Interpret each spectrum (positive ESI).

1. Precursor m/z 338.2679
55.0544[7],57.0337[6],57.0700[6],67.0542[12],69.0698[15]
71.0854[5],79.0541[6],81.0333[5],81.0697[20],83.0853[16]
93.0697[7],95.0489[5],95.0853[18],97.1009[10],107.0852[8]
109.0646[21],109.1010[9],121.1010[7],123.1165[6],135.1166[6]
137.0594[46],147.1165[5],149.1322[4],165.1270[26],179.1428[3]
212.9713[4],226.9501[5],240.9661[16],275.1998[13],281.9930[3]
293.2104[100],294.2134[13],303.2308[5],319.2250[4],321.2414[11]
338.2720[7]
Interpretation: Composition C20H36NO3+; not identified further. It comes off at 395 s.
Peak assignments: 55.0544 = C4H7+ | 57.0337 = C3H5O+ | 57.0700 = C4H9+ | 67.0542 = C5H7+ | 69.0698 = C5H9+ | 71.0854 = C5H11+ | 79.0541 = C6H7+ | 81.0333 = C5H5O+ | 81.0697 = C6H9+ | 83.0853 = C6H11+ | 93.0697 = C7H9+ | 95.0489 = C6H7O+ | 95.0853 = C7H11+ | 97.1009 = C7H13+ | 107.0852 = C8H11+ | 109.0646 = C7H9O+ | 109.1010 = C8H13+ | 123.1165 = C9H15+ | 135.1166 = C10H15+ | 137.0594 = C8H9O2+ | 147.1165 = C11H15+ | 165.1270 = C11H17O+ | 275.1998 = C18H27O2+ (loss of C2H9NO) | 293.2104 = C18H29O3+ (loss of C2H7N) | 303.2308 = C20H31O2+ (loss of H2O + NH3) | 321.2414 = C20H33O3+ (loss of NH3) | 338.2720 = precursor

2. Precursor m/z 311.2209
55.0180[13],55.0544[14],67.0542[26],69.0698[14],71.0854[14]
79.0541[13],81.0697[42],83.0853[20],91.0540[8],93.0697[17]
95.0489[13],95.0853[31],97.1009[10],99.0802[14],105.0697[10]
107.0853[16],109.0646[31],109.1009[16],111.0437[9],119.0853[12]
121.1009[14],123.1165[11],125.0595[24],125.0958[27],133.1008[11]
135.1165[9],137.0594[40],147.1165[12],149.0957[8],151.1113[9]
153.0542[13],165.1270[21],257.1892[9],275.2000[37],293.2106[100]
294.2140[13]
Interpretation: Composition C18H31O4+; not identified further. It comes off at 391 s.
Peak assignments: 55.0180 = C3H3O+ | 55.0544 = C4H7+ | 67.0542 = C5H7+ | 69.0698 = C5H9+ | 71.0854 = C5H11+ | 79.0541 = C6H7+ | 81.0697 = C6H9+ | 83.0853 = C6H11+ | 91.0540 = C7H7+ | 93.0697 = C7H9+ | 95.0489 = C6H7O+ | 95.0853 = C7H11+ | 97.1009 = C7H13+ | 99.0802 = C6H11O+ | 105.0697 = C8H9+ | 107.0853 = C8H11+ | 109.0646 = C7H9O+ | 109.1009 = C8H13+ | 111.0437 = C6H7O2+ | 119.0853 = C9H11+ | 123.1165 = C9H15+ | 125.0595 = C7H9O2+ | 125.0958 = C8H13O+ | 135.1165 = C10H15+ | 137.0594 = C8H9O2+ | 147.1165 = C11H15+ | 149.0957 = C10H13O+ | 151.1113 = C10H15O+ | 153.0542 = C8H9O3+ | 165.1270 = C11H17O+ | 257.1892 = C18H25O+ (loss of 3 H2O) | 275.2000 = C18H27O2+ (loss of 2 H2O) | 293.2106 = C18H29O3+ (loss of H2O)

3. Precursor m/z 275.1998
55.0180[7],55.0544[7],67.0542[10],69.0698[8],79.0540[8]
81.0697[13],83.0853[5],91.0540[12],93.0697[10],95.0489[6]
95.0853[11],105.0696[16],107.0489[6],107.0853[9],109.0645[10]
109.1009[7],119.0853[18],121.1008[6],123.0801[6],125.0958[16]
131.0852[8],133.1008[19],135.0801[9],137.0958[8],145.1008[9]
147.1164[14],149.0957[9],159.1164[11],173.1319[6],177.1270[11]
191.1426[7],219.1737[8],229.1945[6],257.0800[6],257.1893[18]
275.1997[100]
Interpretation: Composition C18H27O2+; not identified further. Likely class: Fatty Acyls. It comes off at 383 s.
Peak assignments: 55.0180 = C3H3O+ | 55.0544 = C4H7+ | 67.0542 = C5H7+ | 69.0698 = C5H9+ | 79.0540 = C6H7+ | 81.0697 = C6H9+ | 83.0853 = C6H11+ | 91.0540 = C7H7+ | 93.0697 = C7H9+ | 95.0489 = C6H7O+ | 95.0853 = C7H11+ | 105.0696 = C8H9+ | 107.0489 = C7H7O+ | 107.0853 = C8H11+ | 109.0645 = C7H9O+ | 109.1009 = C8H13+ | 119.0853 = C9H11+ | 123.0801 = C8H11O+ | 125.0958 = C8H13O+ | 131.0852 = C10H11+ | 135.0801 = C9H11O+ | 137.0958 = C9H13O+ | 145.1008 = C11H13+ | 147.1164 = C11H15+ | 149.0957 = C10H13O+ | 159.1164 = C12H15+ | 173.1319 = C13H17+ | 177.1270 = C12H17O+ (loss of C6H10O) | 191.1426 = C13H19O+ (loss of C5H8O) | 219.1737 = C15H23O+ (loss of C3H4O) | 229.1945 = C17H25+ (loss of CH2O2) | 257.1893 = C18H25O+ (loss of H2O) | 275.1997 = precursor

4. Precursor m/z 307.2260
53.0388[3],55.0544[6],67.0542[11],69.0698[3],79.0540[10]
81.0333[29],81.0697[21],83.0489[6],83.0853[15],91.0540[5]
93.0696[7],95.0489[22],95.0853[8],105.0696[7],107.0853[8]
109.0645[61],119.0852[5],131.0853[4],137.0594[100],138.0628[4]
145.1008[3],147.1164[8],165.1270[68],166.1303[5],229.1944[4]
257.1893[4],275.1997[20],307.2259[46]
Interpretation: Composition C19H31O3+; not identified further. It comes off at 391 s.
Peak assignments: 55.0544 = C4H7+ | 67.0542 = C5H7+ | 79.0540 = C6H7+ | 81.0333 = C5H5O+ | 81.0697 = C6H9+ | 83.0489 = C5H7O+ | 83.0853 = C6H11+ | 91.0540 = C7H7+ | 93.0696 = C7H9+ | 95.0489 = C6H7O+ | 95.0853 = C7H11+ | 105.0696 = C8H9+ | 107.0853 = C8H11+ | 109.0645 = C7H9O+ | 119.0852 = C9H11+ | 131.0853 = C10H11+ | 137.0594 = C8H9O2+ | 147.1164 = C11H15+ | 165.1270 = C11H17O+ | 257.1893 = C18H25O+ (loss of CH6O2) | 275.1997 = C18H27O2+ (loss of CH4O) | 307.2259 = precursor

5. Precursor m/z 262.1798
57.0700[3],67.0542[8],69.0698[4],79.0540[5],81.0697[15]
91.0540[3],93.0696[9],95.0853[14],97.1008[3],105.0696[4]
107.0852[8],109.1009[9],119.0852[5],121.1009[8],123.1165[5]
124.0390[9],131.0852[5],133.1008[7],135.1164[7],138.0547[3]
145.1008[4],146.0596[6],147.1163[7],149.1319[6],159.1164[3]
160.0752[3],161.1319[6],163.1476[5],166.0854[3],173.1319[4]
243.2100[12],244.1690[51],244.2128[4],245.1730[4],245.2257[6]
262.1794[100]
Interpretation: Composition C16H24NO2+; not identified further. It comes off at 393 s.
Peak assignments: 57.0700 = C4H9+ | 67.0542 = C5H7+ | 69.0698 = C5H9+ | 79.0540 = C6H7+ | 81.0697 = C6H9+ | 91.0540 = C7H7+ | 93.0696 = C7H9+ | 95.0853 = C7H11+ | 97.1008 = C7H13+ | 105.0696 = C8H9+ | 107.0852 = C8H11+ | 109.1009 = C8H13+ | 119.0852 = C9H11+ | 123.1165 = C9H15+ | 124.0390 = C6H6NO2+ | 131.0852 = C10H11+ | 135.1164 = C10H15+ | 138.0547 = C7H8NO2+ | 145.1008 = C11H13+ | 146.0596 = C9H8NO+ | 147.1163 = C11H15+ | 149.1319 = C11H17+ | 159.1164 = C12H15+ | 160.0752 = C10H10NO+ | 161.1319 = C12H17+ | 163.1476 = C12H19+ (loss of C4H5NO2) | 166.0854 = C9H12NO2+ (loss of C7H12) | 173.1319 = C13H17+ (loss of C3H7NO2) | 244.1690 = C16H22NO+ (loss of H2O) | 262.1794 = precursor

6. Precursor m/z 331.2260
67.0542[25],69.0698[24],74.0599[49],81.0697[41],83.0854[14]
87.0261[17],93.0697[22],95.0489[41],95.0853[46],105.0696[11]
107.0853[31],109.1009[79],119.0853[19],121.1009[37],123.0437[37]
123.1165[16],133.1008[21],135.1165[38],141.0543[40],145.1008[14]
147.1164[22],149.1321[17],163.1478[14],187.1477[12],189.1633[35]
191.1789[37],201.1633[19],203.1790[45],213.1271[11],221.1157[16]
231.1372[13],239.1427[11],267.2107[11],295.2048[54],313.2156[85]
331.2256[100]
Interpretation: Composition C21H31O3+; not identified further. Likely class: Prenol lipids. It comes off at 389 s.
Peak assignments: 67.0542 = C5H7+ | 69.0698 = C5H9+ | 81.0697 = C6H9+ | 83.0854 = C6H11+ | 93.0697 = C7H9+ | 95.0489 = C6H7O+ | 95.0853 = C7H11+ | 105.0696 = C8H9+ | 107.0853 = C8H11+ | 109.1009 = C8H13+ | 119.0853 = C9H11+ | 123.0437 = C7H7O2+ | 123.1165 = C9H15+ | 135.1165 = C10H15+ | 141.0543 = C7H9O3+ | 145.1008 = C11H13+ | 147.1164 = C11H15+ | 149.1321 = C11H17+ | 163.1478 = C12H19+ | 187.1477 = C14H19+ | 189.1633 = C14H21+ | 191.1789 = C14H23+ | 201.1633 = C15H21+ | 203.1790 = C15H23+ | 213.1271 = C15H17O+ | 231.1372 = C15H19O2+ | 267.2107 = C20H27+ (loss of CH2O2 + H2O) | 295.2048 = C21H27O+ (loss of 2 H2O) | 313.2156 = C21H29O2+ (loss of H2O) | 331.2256 = precursor

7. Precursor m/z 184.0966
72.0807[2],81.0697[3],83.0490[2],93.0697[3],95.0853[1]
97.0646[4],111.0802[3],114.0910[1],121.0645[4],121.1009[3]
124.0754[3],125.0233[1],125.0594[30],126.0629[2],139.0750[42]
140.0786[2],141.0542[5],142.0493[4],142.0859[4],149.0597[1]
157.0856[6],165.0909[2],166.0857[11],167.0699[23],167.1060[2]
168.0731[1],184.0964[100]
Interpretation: Likely formula C9H13NO3 ([M+H]+, ion C9H14NO3+). It comes off at 388 s.
Structure candidates for C9H13NO3 [M+H]+, most likely first: 3-Aipta, CC(=O)C1=C(O)C(C(C)C)NC1=O, p=15% | other, p=85%
Peak assignments: 72.0807 = C4H10N+ | 81.0697 = C6H9+ | 83.0490 = C5H7O+ | 93.0697 = C7H9+ (loss of C2H5NO3) | 97.0646 = C6H9O+ (loss of C3H5NO2) | 111.0802 = C7H11O+ (loss of C2H3NO2) | 121.0645 = C8H9O+ (loss of CH5NO2) | 124.0754 = C7H10NO+ (loss of C2H4O2) | 125.0594 = C7H9O2+ (loss of C2H5NO) | 139.0750 = C8H11O2+ (loss of CH3NO) | 141.0542 = C7H9O3+ (loss of C2H5N) | 142.0493 = C6H8NO3+ (loss of C3H6) | 142.0859 = C7H12NO2+ (loss of C2H2O) | 157.0856 = C8H13O3+ (loss of HCN) | 166.0857 = C9H12NO2+ (loss of H2O) | 167.0699 = C9H11O3+ (loss of NH3) | 184.0964 = precursor

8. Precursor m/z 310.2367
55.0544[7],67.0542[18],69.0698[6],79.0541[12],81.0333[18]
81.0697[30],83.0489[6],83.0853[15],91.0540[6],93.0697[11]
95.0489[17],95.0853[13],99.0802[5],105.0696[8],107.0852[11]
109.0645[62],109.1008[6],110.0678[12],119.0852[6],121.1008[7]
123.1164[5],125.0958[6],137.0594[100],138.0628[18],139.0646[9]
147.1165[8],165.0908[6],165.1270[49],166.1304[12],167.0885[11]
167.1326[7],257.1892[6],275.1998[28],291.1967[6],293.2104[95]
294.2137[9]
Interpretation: Composition C18H32NO3+; not identified further. It comes off at 394 s.
Peak assignments: 55.0544 = C4H7+ | 67.0542 = C5H7+ | 69.0698 = C5H9+ | 79.0541 = C6H7+ | 81.0333 = C5H5O+ | 81.0697 = C6H9+ | 83.0489 = C5H7O+ | 83.0853 = C6H11+ | 91.0540 = C7H7+ | 93.0697 = C7H9+ | 95.0489 = C6H7O+ | 95.0853 = C7H11+ | 99.0802 = C6H11O+ | 105.0696 = C8H9+ | 107.0852 = C8H11+ | 109.0645 = C7H9O+ | 109.1008 = C8H13+ | 119.0852 = C9H11+ | 123.1164 = C9H15+ | 125.0958 = C8H13O+ | 137.0594 = C8H9O2+ | 147.1165 = C11H15+ | 165.0908 = C10H13O2+ | 165.1270 = C11H17O+ | 257.1892 = C18H25O+ (loss of 2 H2O + NH3) | 275.1998 = C18H27O2+ (loss of H2O + NH3) | 293.2104 = C18H29O3+ (loss of NH3)

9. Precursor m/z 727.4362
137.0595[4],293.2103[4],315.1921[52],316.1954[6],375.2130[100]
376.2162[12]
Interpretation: Unassigned. It comes off at 392 s.

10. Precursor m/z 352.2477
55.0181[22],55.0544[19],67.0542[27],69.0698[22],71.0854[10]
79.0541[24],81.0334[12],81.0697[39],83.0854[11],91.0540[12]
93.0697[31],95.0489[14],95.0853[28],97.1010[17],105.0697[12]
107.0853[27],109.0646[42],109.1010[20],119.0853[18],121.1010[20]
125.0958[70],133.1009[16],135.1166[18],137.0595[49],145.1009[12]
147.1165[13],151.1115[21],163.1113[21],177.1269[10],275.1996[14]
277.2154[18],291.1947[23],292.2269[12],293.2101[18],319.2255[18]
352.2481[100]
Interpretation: Composition C20H34NO4+; not identified further. It comes off at 385 s.
Peak assignments: 55.0181 = C3H3O+ | 55.0544 = C4H7+ | 67.0542 = C5H7+ | 69.0698 = C5H9+ | 71.0854 = C5H11+ | 79.0541 = C6H7+ | 81.0334 = C5H5O+ | 81.0697 = C6H9+ | 83.0854 = C6H11+ | 91.0540 = C7H7+ | 93.0697 = C7H9+ | 95.0489 = C6H7O+ | 95.0853 = C7H11+ | 97.1010 = C7H13+ | 105.0697 = C8H9+ | 107.0853 = C8H11+ | 109.0646 = C7H9O+ | 109.1010 = C8H13+ | 119.0853 = C9H11+ | 125.0958 = C8H13O+ | 135.1166 = C10H15+ | 137.0595 = C8H9O2+ | 145.1009 = C11H13+ | 147.1165 = C11H15+ | 151.1115 = C10H15O+ | 163.1113 = C11H15O+ | 177.1269 = C12H17O+ | 275.1996 = C18H27O2+ (loss of C2H7NO2) | 277.2154 = C18H29O2+ (loss of C2H5NO2) | 291.1947 = C18H27O3+ (loss of C2H7NO) | 292.2269 = C18H30NO2+ (loss of C2H4O2) | 293.2101 = C18H29O3+ (loss of C2H5NO) | 352.2481 = precursor

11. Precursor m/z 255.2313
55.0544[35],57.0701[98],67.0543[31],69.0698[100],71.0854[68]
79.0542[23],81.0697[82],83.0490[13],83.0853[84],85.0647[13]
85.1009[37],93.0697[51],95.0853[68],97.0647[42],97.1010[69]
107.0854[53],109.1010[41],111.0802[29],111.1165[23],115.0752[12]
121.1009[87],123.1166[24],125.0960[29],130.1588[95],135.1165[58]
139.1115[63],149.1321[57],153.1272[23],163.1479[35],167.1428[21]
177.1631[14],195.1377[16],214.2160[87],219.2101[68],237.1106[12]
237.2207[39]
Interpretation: Composition C16H31O2+; not identified further. It comes off at 389 s.
Peak assignments: 55.0544 = C4H7+ | 57.0701 = C4H9+ | 67.0543 = C5H7+ | 69.0698 = C5H9+ | 71.0854 = C5H11+ | 79.0542 = C6H7+ | 81.0697 = C6H9+ | 83.0490 = C5H7O+ | 83.0853 = C6H11+ | 85.0647 = C5H9O+ | 85.1009 = C6H13+ | 93.0697 = C7H9+ | 95.0853 = C7H11+ | 97.0647 = C6H9O+ | 97.1010 = C7H13+ | 107.0854 = C8H11+ | 109.1010 = C8H13+ | 111.0802 = C7H11O+ | 111.1165 = C8H15+ | 115.0752 = C6H11O2+ | 123.1166 = C9H15+ | 125.0960 = C8H13O+ | 135.1165 = C10H15+ | 139.1115 = C9H15O+ | 153.1272 = C10H17O+ | 167.1428 = C11H19O+ (loss of C5H12O) | 177.1631 = C13H21+ (loss of C3H10O2) | 219.2101 = C16H27+ (loss of 2 H2O) | 237.2207 = C16H29O+ (loss of H2O)

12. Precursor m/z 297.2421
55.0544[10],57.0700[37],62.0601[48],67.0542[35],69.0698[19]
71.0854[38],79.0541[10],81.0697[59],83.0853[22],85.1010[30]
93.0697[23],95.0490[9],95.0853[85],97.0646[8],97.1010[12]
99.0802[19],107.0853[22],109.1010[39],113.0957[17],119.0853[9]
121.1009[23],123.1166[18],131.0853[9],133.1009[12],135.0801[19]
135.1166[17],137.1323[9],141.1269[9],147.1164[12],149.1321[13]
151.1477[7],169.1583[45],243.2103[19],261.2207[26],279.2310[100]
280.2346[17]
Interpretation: Composition C18H33O3+; not identified further. It comes off at 388 s.
Peak assignments: 55.0544 = C4H7+ | 57.0700 = C4H9+ | 67.0542 = C5H7+ | 69.0698 = C5H9+ | 71.0854 = C5H11+ | 79.0541 = C6H7+ | 81.0697 = C6H9+ | 83.0853 = C6H11+ | 85.1010 = C6H13+ | 93.0697 = C7H9+ | 95.0490 = C6H7O+ | 95.0853 = C7H11+ | 97.0646 = C6H9O+ | 97.1010 = C7H13+ | 99.0802 = C6H11O+ | 107.0853 = C8H11+ | 109.1010 = C8H13+ | 113.0957 = C7H13O+ | 119.0853 = C9H11+ | 123.1166 = C9H15+ | 131.0853 = C10H11+ | 135.0801 = C9H11O+ | 135.1166 = C10H15+ | 137.1323 = C10H17+ | 141.1269 = C9H17O+ | 147.1164 = C11H15+ | 149.1321 = C11H17+ | 151.1477 = C11H19+ | 169.1583 = C11H21O+ | 243.2103 = C18H27+ (loss of 3 H2O) | 261.2207 = C18H29O+ (loss of 2 H2O) | 279.2310 = C18H31O2+ (loss of H2O)

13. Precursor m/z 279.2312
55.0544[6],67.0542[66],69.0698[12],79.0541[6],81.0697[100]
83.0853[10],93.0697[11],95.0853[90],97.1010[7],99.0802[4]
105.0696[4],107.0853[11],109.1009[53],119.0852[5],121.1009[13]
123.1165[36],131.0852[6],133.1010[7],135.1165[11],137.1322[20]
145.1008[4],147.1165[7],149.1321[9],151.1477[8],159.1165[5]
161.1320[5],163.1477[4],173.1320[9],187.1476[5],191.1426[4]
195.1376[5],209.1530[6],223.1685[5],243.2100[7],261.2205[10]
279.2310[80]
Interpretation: Composition C18H31O2+; not identified further. Likely class: Fatty Acyls. It comes off at 389 s.
Peak assignments: 55.0544 = C4H7+ | 67.0542 = C5H7+ | 69.0698 = C5H9+ | 79.0541 = C6H7+ | 81.0697 = C6H9+ | 83.0853 = C6H11+ | 93.0697 = C7H9+ | 95.0853 = C7H11+ | 97.1010 = C7H13+ | 105.0696 = C8H9+ | 107.0853 = C8H11+ | 109.1009 = C8H13+ | 119.0852 = C9H11+ | 123.1165 = C9H15+ | 131.0852 = C10H11+ | 135.1165 = C10H15+ | 137.1322 = C10H17+ | 147.1165 = C11H15+ | 149.1321 = C11H17+ | 151.1477 = C11H19+ | 161.1320 = C12H17+ | 163.1477 = C12H19+ | 195.1376 = C12H19O2+ (loss of C6H12) | 209.1530 = C13H21O2+ (loss of C5H10) | 223.1685 = C14H23O2+ (loss of C4H8) | 243.2100 = C18H27+ (loss of 2 H2O) | 261.2205 = C18H29O+ (loss of H2O) | 279.2310 = precursor

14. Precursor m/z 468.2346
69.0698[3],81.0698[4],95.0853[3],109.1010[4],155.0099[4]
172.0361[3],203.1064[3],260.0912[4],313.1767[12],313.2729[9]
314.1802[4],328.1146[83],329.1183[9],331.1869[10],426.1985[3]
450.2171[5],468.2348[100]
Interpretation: Composition C25H35NNaO6+; not identified further. Another ion of the same compound would help confirm this. It comes off at 382 s.
Peak assignments: 81.0698 = C6H9+ | 95.0853 = C7H11+ | 109.1010 = C8H13+ | 260.0912 = C14H14NO4+ | 313.1767 = C18H26NaO3+ | 328.1146 = C16H19NNaO5+ | 331.1869 = C18H28NaO4+ | 468.2348 = precursor

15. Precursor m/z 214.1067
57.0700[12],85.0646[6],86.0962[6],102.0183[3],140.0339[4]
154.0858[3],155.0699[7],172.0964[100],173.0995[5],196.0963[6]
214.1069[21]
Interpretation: Composition C10H16NO4+; not identified further. It comes off at 383 s.
Peak assignments: 57.0700 = C4H9+ | 85.0646 = C5H9O+ | 86.0962 = C5H12N+ | 155.0699 = C8H11O3+ (loss of C2H5NO) | 172.0964 = C8H14NO3+ (loss of C2H2O) | 196.0963 = C10H14NO3+ (loss of H2O) | 214.1069 = precursor

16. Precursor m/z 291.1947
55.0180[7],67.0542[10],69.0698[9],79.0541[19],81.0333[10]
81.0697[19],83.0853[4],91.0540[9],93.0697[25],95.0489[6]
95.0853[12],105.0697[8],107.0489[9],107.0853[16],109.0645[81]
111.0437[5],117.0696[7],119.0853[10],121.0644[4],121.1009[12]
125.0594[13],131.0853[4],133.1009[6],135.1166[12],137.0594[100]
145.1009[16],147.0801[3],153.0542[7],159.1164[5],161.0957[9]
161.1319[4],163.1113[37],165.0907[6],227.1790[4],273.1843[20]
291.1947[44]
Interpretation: Composition C18H27O3+; not identified further. It comes off at 380 s.
Peak assignments: 55.0180 = C3H3O+ | 67.0542 = C5H7+ | 69.0698 = C5H9+ | 79.0541 = C6H7+ | 81.0333 = C5H5O+ | 81.0697 = C6H9+ | 91.0540 = C7H7+ | 93.0697 = C7H9+ | 95.0489 = C6H7O+ | 95.0853 = C7H11+ | 105.0697 = C8H9+ | 107.0489 = C7H7O+ | 107.0853 = C8H11+ | 109.0645 = C7H9O+ | 111.0437 = C6H7O2+ | 117.0696 = C9H9+ | 119.0853 = C9H11+ | 121.0644 = C8H9O+ | 125.0594 = C7H9O2+ | 135.1166 = C10H15+ | 137.0594 = C8H9O2+ | 145.1009 = C11H13+ | 153.0542 = C8H9O3+ | 159.1164 = C12H15+ | 161.0957 = C11H13O+ | 163.1113 = C11H15O+ | 165.0907 = C10H13O2+ | 273.1843 = C18H25O2+ (loss of H2O) | 291.1947 = precursor

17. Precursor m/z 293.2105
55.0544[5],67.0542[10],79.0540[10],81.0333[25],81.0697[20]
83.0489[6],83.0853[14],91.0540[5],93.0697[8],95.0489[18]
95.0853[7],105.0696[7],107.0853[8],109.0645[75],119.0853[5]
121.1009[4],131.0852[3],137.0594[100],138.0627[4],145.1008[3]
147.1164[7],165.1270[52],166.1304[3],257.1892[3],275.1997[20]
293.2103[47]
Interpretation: Composition C18H29O3+; not identified further. It comes off at 391 s.
Peak assignments: 55.0544 = C4H7+ | 67.0542 = C5H7+ | 79.0540 = C6H7+ | 81.0333 = C5H5O+ | 81.0697 = C6H9+ | 83.0489 = C5H7O+ | 83.0853 = C6H11+ | 91.0540 = C7H7+ | 93.0697 = C7H9+ | 95.0489 = C6H7O+ | 95.0853 = C7H11+ | 105.0696 = C8H9+ | 107.0853 = C8H11+ | 109.0645 = C7H9O+ | 119.0853 = C9H11+ | 137.0594 = C8H9O2+ | 147.1164 = C11H15+ | 165.1270 = C11H17O+ | 275.1997 = C18H27O2+ (loss of H2O) | 293.2103 = precursor

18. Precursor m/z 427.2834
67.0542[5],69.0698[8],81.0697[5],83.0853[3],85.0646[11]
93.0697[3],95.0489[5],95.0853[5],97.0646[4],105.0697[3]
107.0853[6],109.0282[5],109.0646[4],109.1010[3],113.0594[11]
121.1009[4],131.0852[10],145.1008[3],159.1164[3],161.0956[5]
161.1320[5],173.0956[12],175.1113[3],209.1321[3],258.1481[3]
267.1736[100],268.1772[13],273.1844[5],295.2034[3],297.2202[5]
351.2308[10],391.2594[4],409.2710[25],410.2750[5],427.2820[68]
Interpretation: Composition C27H39O4+; not identified further. Likely class: Steroids and steroid derivatives. It comes off at 388 s.
Peak assignments: 67.0542 = C5H7+ | 69.0698 = C5H9+ | 81.0697 = C6H9+ | 85.0646 = C5H9O+ | 95.0489 = C6H7O+ | 95.0853 = C7H11+ | 107.0853 = C8H11+ | 109.0282 = C6H5O2+ | 109.0646 = C7H9O+ | 113.0594 = C6H9O2+ | 131.0852 = C10H11+ | 161.0956 = C11H13O+ | 161.1320 = C12H17+ | 173.0956 = C12H13O+ | 267.1736 = C19H23O+ | 273.1844 = C18H25O2+ | 297.2202 = C21H29O+ | 351.2308 = C24H31O2+ (loss of C3H8O2) | 427.2820 = precursor

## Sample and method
Species: Alternaria
MS platform: Q Exactive
Material: fungal culture extract
Method: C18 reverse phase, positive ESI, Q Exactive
Time: 3 weeks
Extract: ethyl acetate
Data set: Chemical and Genetic Fungal Diversity
Tags: LCMS, ALTERNARIA
